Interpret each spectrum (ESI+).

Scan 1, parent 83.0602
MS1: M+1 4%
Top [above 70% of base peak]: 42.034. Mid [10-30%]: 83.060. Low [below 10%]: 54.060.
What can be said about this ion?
The ion is C4H7N2+. Elutes at 261 s. Energy setting: 50.
Peaks: 42.034 C2H4N+ (loss of C2H3N) | 83.060 C4H7N2+ (precursor)

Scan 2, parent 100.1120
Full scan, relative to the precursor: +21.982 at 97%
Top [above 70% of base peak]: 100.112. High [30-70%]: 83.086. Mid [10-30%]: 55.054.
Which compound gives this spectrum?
The ion is C6H14N+. Elutes at 261 s. Energy setting: 50.
Peaks: 55.054 C4H7+ (loss of C2H7N) | 83.086 C6H11+ (loss of NH3) | 100.112 C6H14N+ (precursor)

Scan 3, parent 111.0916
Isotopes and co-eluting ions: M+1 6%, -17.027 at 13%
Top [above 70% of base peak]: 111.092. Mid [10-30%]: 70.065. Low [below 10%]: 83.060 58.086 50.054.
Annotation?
The ion is C6H11N2+. Elutes at 261 s. Energy setting: 50.
Peaks: 70.065 C4H8N+ (loss of C2H3N) | 83.060 C4H7N2+ (loss of C2H4) | 111.092 C6H11N2+ (precursor)

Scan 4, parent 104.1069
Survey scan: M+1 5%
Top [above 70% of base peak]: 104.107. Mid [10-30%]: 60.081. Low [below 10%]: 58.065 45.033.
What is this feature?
[M]+ of C5H14NO: Choline, C[N+](C)(C)CCO. Likely class: Organonitrogen compounds. Elutes at 261 s. Energy setting: 50.
Peaks: 45.033 C2H5O+ (loss of C3H9N) | 58.065 C3H8N+ dimethyliminium | 60.081 C3H10N+ protonated trimethylamine | 104.107 C5H14NO+ (precursor)
Possible structures for C5H14NO [M]+ (probability): Choline, C[N+](C)(C)CCO: 95% | none of these: 5%

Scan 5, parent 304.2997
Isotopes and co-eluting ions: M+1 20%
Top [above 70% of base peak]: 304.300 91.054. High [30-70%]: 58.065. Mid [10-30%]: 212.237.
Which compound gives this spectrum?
The ion is C21H38N+. Likely class: Benzene and substituted derivatives. Elutes at 258 s. Energy setting: 50.
Peaks: 58.065 C3H8N+ | 91.054 C7H7+ | 212.237 C14H30N+ (loss of C7H8) | 304.300 C21H38N+ (precursor)

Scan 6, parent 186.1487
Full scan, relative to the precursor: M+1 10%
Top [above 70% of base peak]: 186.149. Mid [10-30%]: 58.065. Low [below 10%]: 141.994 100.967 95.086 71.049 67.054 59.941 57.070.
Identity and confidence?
The ion is C10H20NO2+. Elutes at 259 s. Energy setting: 50.
Peaks: 57.070 C4H9+ | 58.065 C3H8N+ | 67.054 C5H7+ | 71.049 C4H7O+ | 95.086 C7H11+ (loss of C3H9NO2) | 186.149 C10H20NO2+ (precursor)

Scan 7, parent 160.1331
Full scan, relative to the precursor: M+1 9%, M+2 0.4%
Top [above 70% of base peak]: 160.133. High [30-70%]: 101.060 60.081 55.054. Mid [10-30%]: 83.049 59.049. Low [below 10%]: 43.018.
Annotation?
The ion is C8H18NO2+. Elutes at 260 s. Energy setting: 50.
Peaks: 43.018 C2H3O+ | 55.054 C4H7+ | 59.049 C3H7O+ | 60.081 C3H10N+ | 83.049 C5H7O+ (loss of C3H11NO) | 101.060 C5H9O2+ (loss of C3H9N) | 160.133 C8H18NO2+ (precursor)

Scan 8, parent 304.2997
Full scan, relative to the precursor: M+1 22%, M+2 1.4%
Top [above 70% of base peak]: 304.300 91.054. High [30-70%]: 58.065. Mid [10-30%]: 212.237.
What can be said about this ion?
The ion is C21H38N+. Elutes at 263 s. Energy setting: 50.
Peaks: 58.065 C3H8N+ | 91.054 C7H7+ | 212.237 C14H30N+ (loss of C7H8) | 304.300 C21H38N+ (precursor)

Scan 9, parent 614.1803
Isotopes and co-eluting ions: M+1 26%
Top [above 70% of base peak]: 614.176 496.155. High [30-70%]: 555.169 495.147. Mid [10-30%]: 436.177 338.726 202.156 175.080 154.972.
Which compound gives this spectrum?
Not annotated. Elutes at 264 s. Energy setting: 50.

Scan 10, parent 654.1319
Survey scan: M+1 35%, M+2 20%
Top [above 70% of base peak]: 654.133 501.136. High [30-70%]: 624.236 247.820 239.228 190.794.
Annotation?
No annotation. Elutes at 260 s. Energy setting: 50.

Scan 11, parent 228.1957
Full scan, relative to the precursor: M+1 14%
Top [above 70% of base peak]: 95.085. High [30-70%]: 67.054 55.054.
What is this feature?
The ion is C13H26NO2+. Elutes at 259 s. Energy setting: 50.
Peaks: 55.054 C4H7+ | 67.054 C5H7+ | 95.085 C7H11+

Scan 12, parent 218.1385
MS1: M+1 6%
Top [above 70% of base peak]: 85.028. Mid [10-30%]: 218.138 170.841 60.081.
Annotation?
The ion is C10H20NO4+. Elutes at 258 s. Energy setting: 50.
Peaks: 60.081 C3H10N+ | 85.028 C4H5O2+ | 218.138 C10H20NO4+ (precursor)

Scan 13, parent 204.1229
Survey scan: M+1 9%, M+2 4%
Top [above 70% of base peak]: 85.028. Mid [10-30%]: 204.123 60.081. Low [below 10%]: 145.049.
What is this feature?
[M+H]+, C9H17NO4, C(C)(=O)OC(CC(=O)[O-])C[N+](C)(C)C, Acetylcarnitine [level 2]. Elutes at 262 s. Energy setting: 50.
Peaks: 60.081 C3H10N+ protonated trimethylamine | 85.028 C4H5O2+ acylcarnitine marker | 145.049 C6H9O4+ (loss of C3H9N) | 204.123 C9H18NO4+ (precursor)

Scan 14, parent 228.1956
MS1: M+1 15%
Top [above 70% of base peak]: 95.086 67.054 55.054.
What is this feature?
The ion is C13H26NO2+. Elutes at 264 s. Energy setting: 50.
Peaks: 55.054 C4H7+ | 67.054 C5H7+ | 95.086 C7H11+

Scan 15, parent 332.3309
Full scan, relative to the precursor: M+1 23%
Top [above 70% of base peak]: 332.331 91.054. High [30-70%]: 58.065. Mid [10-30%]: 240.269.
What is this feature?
[M]+ of C23H42N: Benzyl-dimethyl-tetradecylammonium, CCCCCCCCCCCCCC[N+](C)(C)Cc1ccccc1, or an isomer much like it. Likely class: Benzene and substituted derivatives. Elutes at 261 s. Energy setting: 50.
Peaks: 58.065 C3H8N+ | 91.054 C7H7+ | 240.269 C16H34N+ (loss of C7H8) | 332.331 C23H42N+ (precursor)
Possible structures for C23H42N [M]+ (probability): Benzyl-dimethyl-tetradecylammonium, CCCCCCCCCCCCCC[N+](C)(C)Cc1ccccc1: 97% | none of these: 3%

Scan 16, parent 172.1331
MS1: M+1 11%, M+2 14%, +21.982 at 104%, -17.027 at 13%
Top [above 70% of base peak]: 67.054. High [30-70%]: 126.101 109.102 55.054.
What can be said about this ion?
The ion is C9H18NO2+. Likely class: Carboxylic acids and derivatives. Elutes at 262 s. Energy setting: 50.
Peaks: 55.054 C4H7+ | 67.054 C5H7+ | 109.102 C8H13+ (loss of CH5NO2)

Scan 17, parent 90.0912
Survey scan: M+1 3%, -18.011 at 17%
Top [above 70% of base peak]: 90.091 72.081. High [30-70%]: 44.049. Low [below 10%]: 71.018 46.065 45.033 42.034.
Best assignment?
Ion C4H12NO+, likely [M+H]+ of C4H11NO; structure open. Elutes at 260 s. Energy setting: 50.
Peaks: 42.034 C2H4N+ (loss of C2H8O) | 44.049 C2H6N+ (loss of C2H6O) | 45.033 C2H5O+ (loss of C2H7N) | 46.065 C2H8N+ (loss of C2H4O) | 72.081 C4H10N+ (loss of H2O) | 90.091 C4H12NO+ (precursor)
Possible structures for C4H11NO [M+H]+ (probability): Dimethylethanolamine, CN(C)CCO: 40% | 4-Amino-1-butanol, NCCCCO: 9% | 3-aminobutan-2-ol, CC(N)C(C)O: 4% | none of these: 47%

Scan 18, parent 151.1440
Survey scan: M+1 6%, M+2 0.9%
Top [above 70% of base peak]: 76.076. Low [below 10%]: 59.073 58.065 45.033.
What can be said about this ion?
The ion is C6H19N2O2+. Elutes at 261 s. Energy setting: 50.
Peaks: 58.065 C3H8N+ (loss of C3H11NO2) | 76.076 C3H10NO+ (loss of C3H9NO)

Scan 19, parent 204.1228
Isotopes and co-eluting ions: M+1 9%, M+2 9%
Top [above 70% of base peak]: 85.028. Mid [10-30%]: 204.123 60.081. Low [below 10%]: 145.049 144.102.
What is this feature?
Neutral formula C9H17NO4 ([M+H]+); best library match Acetylcarnitine, SMILES CC(=O)OC(CC(=O)[O-])C[N+](C)(C)C. No standard was run, so an isomer is possible. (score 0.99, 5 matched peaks). Elutes at 257 s. Energy setting: 50.
Peaks: 60.081 C3H10N+ protonated trimethylamine | 85.028 C4H5O2+ acylcarnitine marker | 144.102 C7H14NO2+ (loss of C2H4O2) | 145.049 C6H9O4+ (loss of C3H9N) | 204.123 C9H18NO4+ (precursor)

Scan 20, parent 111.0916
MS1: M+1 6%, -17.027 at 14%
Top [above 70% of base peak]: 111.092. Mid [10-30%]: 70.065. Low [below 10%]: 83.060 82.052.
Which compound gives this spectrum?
The ion is C6H11N2+. Elutes at 257 s. Energy setting: 50.
Peaks: 70.065 C4H8N+ (loss of C2H3N) | 83.060 C4H7N2+ (loss of C2H4) | 111.092 C6H11N2+ (precursor)

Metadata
Organism or sample type: Homo sapiens (uninfected)
Mass spectrometer: Thermo Orbitrap Exploris 240
Health: uninfected
Material: red blood cells
Treatment: vehicle (DMSO)
Time: 8 h
This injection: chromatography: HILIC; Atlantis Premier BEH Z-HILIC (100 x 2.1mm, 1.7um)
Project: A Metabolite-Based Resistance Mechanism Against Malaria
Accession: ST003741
